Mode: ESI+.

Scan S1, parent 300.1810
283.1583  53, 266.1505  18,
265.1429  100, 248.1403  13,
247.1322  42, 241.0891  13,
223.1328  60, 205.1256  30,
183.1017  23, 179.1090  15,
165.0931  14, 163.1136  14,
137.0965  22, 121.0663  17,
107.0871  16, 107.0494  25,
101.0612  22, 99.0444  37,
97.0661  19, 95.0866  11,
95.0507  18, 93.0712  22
Likely formula C15H22O5 ([M+NH4]+, ion C15H26NO5+). Estimated probability 0.98. Eluted at 3.1 min.
Peak formulas, by exact mass: 95.0866: C7H11+; 99.0444: C5H7O2+; 107.0494: C7H7O+; 137.0965: C9H13O+; 183.1017: C10H15O3+; 223.1328: C13H19O3+; 247.1322: C15H19O3+; 248.1403: C15H20O3+•; 265.1429: C15H21O4+; 266.1505: C15H22O4+•

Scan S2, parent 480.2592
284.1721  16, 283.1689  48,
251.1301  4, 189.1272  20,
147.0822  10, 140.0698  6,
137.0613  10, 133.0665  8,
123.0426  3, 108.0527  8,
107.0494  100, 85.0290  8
Level 3: C25H34O8 | [M+NH4]+ | 2-[1,7-bis(4-hydroxyphenyl)heptan-3-yloxy]-6-(hydroxymethyl)oxane-3,4,5-triol or isomer | OCC1OC(OC(CCCCc2ccc(O)cc2)CCc2ccc(O)cc2)C(O)C(O)C1O. Eluted at 3.4 min.
Peak formulas, by exact mass: 85.0290: C4H5O2+; 107.0494: C7H7O+; 189.1272: C13H17O+; 283.1689: C19H23O2+

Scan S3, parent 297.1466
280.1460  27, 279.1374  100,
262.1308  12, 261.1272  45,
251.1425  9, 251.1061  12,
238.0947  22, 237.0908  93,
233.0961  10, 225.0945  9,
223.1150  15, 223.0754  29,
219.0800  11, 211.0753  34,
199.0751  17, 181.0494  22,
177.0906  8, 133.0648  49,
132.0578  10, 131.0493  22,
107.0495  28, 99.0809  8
Likely formula C19H20O3 ([M+H]+, ion C19H21O3+). Estimated probability 0.97. Eluted at 2.5 min.
Peak formulas, by exact mass: 99.0809: C6H11O+; 107.0495: C7H7O+; 131.0493: C9H7O+; 133.0648: C9H9O+; 177.0906: C11H13O2+; 199.0751: C13H11O2+; 211.0753: C14H11O2+; 219.0800: C16H11O+; 223.0754: C15H11O2+; 233.0961: C17H13O+; 237.0908: C16H13O2+; 251.1061: C17H15O2+; 251.1425: C18H19O+; 261.1272: C19H17O+; 279.1374: C19H19O2+; 280.1460: C19H20O2+•

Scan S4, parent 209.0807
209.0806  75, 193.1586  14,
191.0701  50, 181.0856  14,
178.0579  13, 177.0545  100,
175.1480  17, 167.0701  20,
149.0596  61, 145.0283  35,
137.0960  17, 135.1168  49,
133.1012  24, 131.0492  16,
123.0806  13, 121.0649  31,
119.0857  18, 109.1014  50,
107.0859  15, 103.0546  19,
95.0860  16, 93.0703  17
The ion is C11H13O4+. Estimated probability 1.00. Eluted at 2.8 min.
Peak formulas, by exact mass: 93.0703: C7H9+; 95.0860: C7H11+; 103.0546: C8H7+; 107.0859: C8H11+; 109.1014: C8H13+; 119.0857: C9H11+; 121.0649: C8H9O+; 131.0492: C9H7O+; 137.0960: C9H13O+; 145.0283: C9H5O2+; 149.0596: C9H9O2+; 167.0701: C9H11O3+; 177.0545: C10H9O3+; 181.0856: C10H13O3+; 191.0701: C11H11O3+; 209.0806: C11H13O4+ (precursor)

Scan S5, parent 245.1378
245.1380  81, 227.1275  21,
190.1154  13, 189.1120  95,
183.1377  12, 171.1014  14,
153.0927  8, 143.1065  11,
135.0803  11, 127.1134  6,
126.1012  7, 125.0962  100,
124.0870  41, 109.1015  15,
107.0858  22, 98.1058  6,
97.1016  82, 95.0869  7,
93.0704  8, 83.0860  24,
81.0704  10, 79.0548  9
The ion is C12H21O5+. Estimated probability 0.99. Eluted at 2.6 min.
Peak formulas, by exact mass: 79.0548: C6H7+; 81.0704: C6H9+; 83.0860: C6H11+; 93.0704: C7H9+; 97.1016: C7H13+; 107.0858: C8H11+; 109.1015: C8H13+; 135.0803: C9H11O+; 143.1065: C8H15O2+; 171.1014: C9H15O3+; 183.1377: C11H19O2+; 189.1120: C9H17O4+; 227.1275: C12H19O4+; 245.1380: C12H21O5+ (precursor)

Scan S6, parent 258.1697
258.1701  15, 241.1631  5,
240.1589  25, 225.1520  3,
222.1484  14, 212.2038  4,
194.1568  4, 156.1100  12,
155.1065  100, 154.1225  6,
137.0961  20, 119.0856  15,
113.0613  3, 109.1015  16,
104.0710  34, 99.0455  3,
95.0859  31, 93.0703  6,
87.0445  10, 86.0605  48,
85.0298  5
Likely formula C13H23NO4 ([M+H]+, ion C13H24NO4+). Estimated probability 0.89. Eluted at 3.1 min.
Peak formulas, by exact mass: 86.0605: C4H8NO+; 87.0445: C4H7O2+; 93.0703: C7H9+; 95.0859: C7H11+; 104.0710: C4H10NO2+; 109.1015: C8H13+; 119.0856: C9H11+; 137.0961: C9H13O+; 154.1225: C9H16NO+; 155.1065: C9H15O2+; 222.1484: C13H20NO2+; 240.1589: C13H22NO3+; 258.1701: C13H24NO4+ (precursor)

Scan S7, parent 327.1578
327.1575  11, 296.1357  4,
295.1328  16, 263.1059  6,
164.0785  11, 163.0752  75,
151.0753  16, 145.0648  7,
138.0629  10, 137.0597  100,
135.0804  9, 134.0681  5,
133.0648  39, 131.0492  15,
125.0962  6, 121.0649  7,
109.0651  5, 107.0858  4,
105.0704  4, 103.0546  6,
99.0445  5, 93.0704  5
The ion is C20H23O4+. Estimated probability 1.00. Eluted at 2.9 min.
Peak formulas, by exact mass: 93.0704: C7H9+; 99.0445: C5H7O2+; 103.0546: C8H7+; 107.0858: C8H11+; 109.0651: C7H9O+; 121.0649: C8H9O+; 131.0492: C9H7O+; 133.0648: C9H9O+; 135.0804: C9H11O+; 137.0597: C8H9O2+; 145.0648: C10H9O+; 151.0753: C9H11O2+; 163.0752: C10H11O2+; 263.1059: C18H15O2+; 295.1328: C19H19O3+; 327.1575: C20H23O4+ (precursor)
Chance of each structure: Secoisolariciresinol, COc1cc(CC(CO)C(CO)Cc2ccc(O)c(OC)c2)ccc1O as [M+H-2H2O]+, p=0.30; COc1ccc2c(c1)CC(C1COc3ccc(OC)cc3C1)CO2 as [M+H]+, p=0.03; other, p=0.67

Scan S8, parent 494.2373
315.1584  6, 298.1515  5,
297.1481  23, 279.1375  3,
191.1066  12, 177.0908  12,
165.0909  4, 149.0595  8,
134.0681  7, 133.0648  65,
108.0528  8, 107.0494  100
1,7-bis(4-hydroxyphenyl)-5-[(2R,3R,4S,5S,6R)-3,4,5-trihydroxy-6-(hydroxymethyl)oxan-2-yl]oxyheptan-3-one, C25H32O9, [M+NH4]+, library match (level 2). SMILES O=C(CCc1ccc(O)cc1)CC(CCc1ccc(O)cc1)OC1OC(CO)C(O)C(O)C1O Isomers are not excluded. Eluted at 2.9 min.
Peak formulas, by exact mass: 107.0494: C7H7O+; 133.0648: C9H9O+; 149.0595: C9H9O2+; 165.0909: C10H13O2+; 177.0908: C11H13O2+; 191.1066: C12H15O2+; 297.1481: C19H21O3+; 315.1584: C19H23O4+

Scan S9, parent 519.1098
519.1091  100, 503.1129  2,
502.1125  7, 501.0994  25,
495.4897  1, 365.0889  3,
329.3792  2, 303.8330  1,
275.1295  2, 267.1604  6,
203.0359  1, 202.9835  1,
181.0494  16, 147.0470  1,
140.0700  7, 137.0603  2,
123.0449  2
Likely formula C22H24O13 ([M+Na]+, ion C22H24NaO13+). Class: Tannins. Estimated probability 0.94. Eluted at 2.6 min.
Peak formulas, by exact mass: 123.0449: C7H7O2+; 137.0603: C8H9O2+; 181.0494: C9H9O4+; 275.1295: C16H19O4+; 365.0889: C17H17O9+; 501.0994: C22H22NaO12+; 519.1091: C22H24NaO13+ (precursor)
Chance of each structure for C22H24O13 [M+Na]+: COc1cc(C(=O)OCC2OC(Oc3ccc(O)c(C(=O)O)c3)C(O)C(O)C2O)cc(OC)c1O, p=0.48; other, p=0.52

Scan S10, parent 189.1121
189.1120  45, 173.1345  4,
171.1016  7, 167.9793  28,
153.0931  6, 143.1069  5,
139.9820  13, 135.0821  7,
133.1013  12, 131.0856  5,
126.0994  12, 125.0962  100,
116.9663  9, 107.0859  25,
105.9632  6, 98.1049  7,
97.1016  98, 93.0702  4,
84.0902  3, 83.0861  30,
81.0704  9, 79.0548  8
The ion is C9H17O4+. Estimated probability 1.00. Eluted at 2.8 min.
Peak formulas, by exact mass: 79.0548: C6H7+; 81.0704: C6H9+; 83.0861: C6H11+; 93.0702: C7H9+; 97.1016: C7H13+; 107.0859: C8H11+; 143.1069: C8H15O2+; 171.1016: C9H15O3+; 189.1120: C9H17O4+ (precursor)

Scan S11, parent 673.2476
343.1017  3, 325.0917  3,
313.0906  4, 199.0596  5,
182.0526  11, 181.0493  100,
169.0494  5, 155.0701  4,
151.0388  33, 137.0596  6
The ion is C34H41O14+. Estimated probability 0.97. Eluted at 3.1 min.
Peak formulas, by exact mass: 137.0596: C8H9O2+; 151.0388: C8H7O3+; 169.0494: C8H9O4+; 181.0493: C9H9O4+; 199.0596: C9H11O5+

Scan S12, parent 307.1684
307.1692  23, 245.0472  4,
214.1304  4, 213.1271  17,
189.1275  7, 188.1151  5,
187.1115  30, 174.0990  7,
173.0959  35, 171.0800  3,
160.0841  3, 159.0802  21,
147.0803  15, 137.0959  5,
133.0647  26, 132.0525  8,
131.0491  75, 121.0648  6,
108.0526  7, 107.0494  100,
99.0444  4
The ion is C21H23O2+. Estimated probability 0.98. Eluted at 3.3 min.
Peak formulas, by exact mass: 107.0494: C7H7O+; 121.0648: C8H9O+; 131.0491: C9H7O+; 133.0647: C9H9O+; 137.0959: C9H13O+; 147.0803: C10H11O+; 159.0802: C11H11O+; 173.0959: C12H13O+; 187.1115: C13H15O+; 189.1275: C13H17O+; 213.1271: C15H17O+; 307.1692: C21H23O2+ (precursor)

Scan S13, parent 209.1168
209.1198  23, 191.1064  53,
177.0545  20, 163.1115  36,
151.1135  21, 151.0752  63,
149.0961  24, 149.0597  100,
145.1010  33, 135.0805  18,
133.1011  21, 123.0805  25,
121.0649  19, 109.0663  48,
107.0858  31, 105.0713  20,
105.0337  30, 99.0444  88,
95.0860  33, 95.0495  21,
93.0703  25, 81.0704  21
The ion is C12H17O3+. Estimated probability 1.00. Eluted at 2.9 min.
Peak formulas, by exact mass: 81.0704: C6H9+; 93.0703: C7H9+; 95.0495: C6H7O+; 95.0860: C7H11+; 99.0444: C5H7O2+; 105.0337: C7H5O+; 107.0858: C8H11+; 121.0649: C8H9O+; 133.1011: C10H13+; 135.0805: C9H11O+; 145.1010: C11H13+; 149.0597: C9H9O2+; 149.0961: C10H13O+; 151.0752: C9H11O2+; 163.1115: C11H15O+; 191.1064: C12H15O2+; 209.1198: C12H17O3+ (precursor)

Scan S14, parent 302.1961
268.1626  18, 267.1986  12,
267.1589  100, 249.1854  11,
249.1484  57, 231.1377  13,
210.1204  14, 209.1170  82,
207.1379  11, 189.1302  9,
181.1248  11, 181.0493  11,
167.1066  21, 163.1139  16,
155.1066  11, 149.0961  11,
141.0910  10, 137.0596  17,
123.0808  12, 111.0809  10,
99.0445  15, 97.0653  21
Likely formula C15H24O5 ([M+NH4]+, ion C15H28NO5+). Estimated probability 0.96. Eluted at 2.8 min.
Peak formulas, by exact mass: 97.0653: C6H9O+; 99.0445: C5H7O2+; 111.0809: C7H11O+; 137.0596: C8H9O2+; 141.0910: C8H13O2+; 149.0961: C10H13O+; 155.1066: C9H15O2+; 167.1066: C10H15O2+; 207.1379: C13H19O2+; 209.1170: C12H17O3+; 231.1377: C15H19O2+; 249.1484: C15H21O3+; 267.1589: C15H23O4+

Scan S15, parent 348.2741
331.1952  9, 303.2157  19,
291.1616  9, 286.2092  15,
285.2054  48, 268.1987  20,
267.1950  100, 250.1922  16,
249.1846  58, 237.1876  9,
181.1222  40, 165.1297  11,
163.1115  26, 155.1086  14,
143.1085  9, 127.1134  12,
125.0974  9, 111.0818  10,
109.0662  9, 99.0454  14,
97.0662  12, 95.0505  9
Likely formula C18H34O5 ([M+NH4]+, ion C18H38NO5+). Estimated probability 0.93. Eluted at 2.9 min.
Peak formulas, by exact mass: 163.1115: C11H15O+; 181.1222: C11H17O2+; 249.1846: C16H25O2+; 250.1922: C16H26O2+•; 267.1950: C16H27O3+; 285.2054: C16H29O4+; 303.2157: C16H31O5+

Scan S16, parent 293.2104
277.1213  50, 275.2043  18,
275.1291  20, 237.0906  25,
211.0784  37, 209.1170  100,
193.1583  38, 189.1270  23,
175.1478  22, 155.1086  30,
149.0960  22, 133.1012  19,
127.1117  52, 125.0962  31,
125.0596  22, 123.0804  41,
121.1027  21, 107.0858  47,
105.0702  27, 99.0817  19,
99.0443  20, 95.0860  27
The ion is C18H29O3+. Estimated probability 0.99. Eluted at 3.4 min.
Peak formulas, by exact mass: 95.0860: C7H11+; 99.0443: C5H7O2+; 105.0702: C8H9+; 107.0858: C8H11+; 125.0596: C7H9O2+; 127.1117: C8H15O+; 133.1012: C10H13+; 149.0960: C10H13O+; 175.1478: C13H19+; 189.1270: C13H17O+; 193.1583: C13H21O+; 209.1170: C12H17O3+

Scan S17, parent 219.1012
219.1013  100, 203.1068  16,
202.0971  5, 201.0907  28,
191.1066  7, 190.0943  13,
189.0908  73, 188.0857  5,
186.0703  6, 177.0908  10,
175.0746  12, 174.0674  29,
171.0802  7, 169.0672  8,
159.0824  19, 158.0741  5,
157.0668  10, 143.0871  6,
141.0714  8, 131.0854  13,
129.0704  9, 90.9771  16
The ion is C13H15O3+. Estimated probability 1.00. Eluted at 2.6 min.
Peak formulas, by exact mass: 129.0704: C10H9+; 131.0854: C10H11+; 171.0802: C12H11O+; 174.0674: C11H10O2+•; 175.0746: C11H11O2+; 177.0908: C11H13O2+; 189.0908: C12H13O2+; 191.1066: C12H15O2+; 201.0907: C13H13O2+; 219.1013: C13H15O3+ (precursor)

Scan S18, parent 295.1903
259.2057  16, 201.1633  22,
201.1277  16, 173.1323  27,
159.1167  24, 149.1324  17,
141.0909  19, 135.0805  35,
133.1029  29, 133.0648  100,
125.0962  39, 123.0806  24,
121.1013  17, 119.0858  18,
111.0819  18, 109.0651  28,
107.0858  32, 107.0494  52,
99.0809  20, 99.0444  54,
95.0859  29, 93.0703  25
Likely formula C17H26O4 ([M+H]+, ion C17H27O4+). Estimated probability 0.97. Eluted at 2.9 min.
Peak formulas, by exact mass: 93.0703: C7H9+; 95.0859: C7H11+; 99.0444: C5H7O2+; 99.0809: C6H11O+; 107.0494: C7H7O+; 107.0858: C8H11+; 109.0651: C7H9O+; 119.0858: C9H11+; 121.1013: C9H13+; 133.0648: C9H9O+; 135.0805: C9H11O+; 141.0909: C8H13O2+; 149.1324: C11H17+; 159.1167: C12H15+; 173.1323: C13H17+; 201.1277: C14H17O+; 201.1633: C15H21+

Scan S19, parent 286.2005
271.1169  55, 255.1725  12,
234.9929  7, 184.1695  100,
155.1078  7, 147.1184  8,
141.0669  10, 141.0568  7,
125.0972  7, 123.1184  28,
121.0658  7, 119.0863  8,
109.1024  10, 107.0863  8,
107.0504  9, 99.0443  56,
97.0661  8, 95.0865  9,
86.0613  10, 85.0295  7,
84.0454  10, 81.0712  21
The ion is C15H28NO4+. Estimated probability 0.90. Eluted at 3.0 min.
Peak formulas, by exact mass: 84.0454: C4H6NO+; 95.0865: C7H11+; 99.0443: C5H7O2+; 107.0863: C8H11+; 119.0863: C9H11+; 121.0658: C8H9O+; 155.1078: C9H15O2+; 184.1695: C11H22NO+

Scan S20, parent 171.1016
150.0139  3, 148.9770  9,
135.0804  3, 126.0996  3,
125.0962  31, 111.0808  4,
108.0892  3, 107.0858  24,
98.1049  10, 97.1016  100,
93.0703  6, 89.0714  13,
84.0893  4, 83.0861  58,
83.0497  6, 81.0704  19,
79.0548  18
The ion is C9H15O3+. Estimated probability 1.00. Eluted at 2.8 min.
Peak formulas, by exact mass: 79.0548: C6H7+; 81.0704: C6H9+; 83.0497: C5H7O+; 83.0861: C6H11+; 93.0703: C7H9+; 97.1016: C7H13+; 107.0858: C8H11+

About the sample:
Source given for the study: drinking fountain
MS platform: Q Exactive
Preparation in this study: Swabs of drinking fountains extracted and analysed by untargeted LC-MS/MS on a Q Exactive.
Run details: material: drinking fountain swab; setting: public drinking fountain
Study: Wide MS Course Human Habitat Group 5
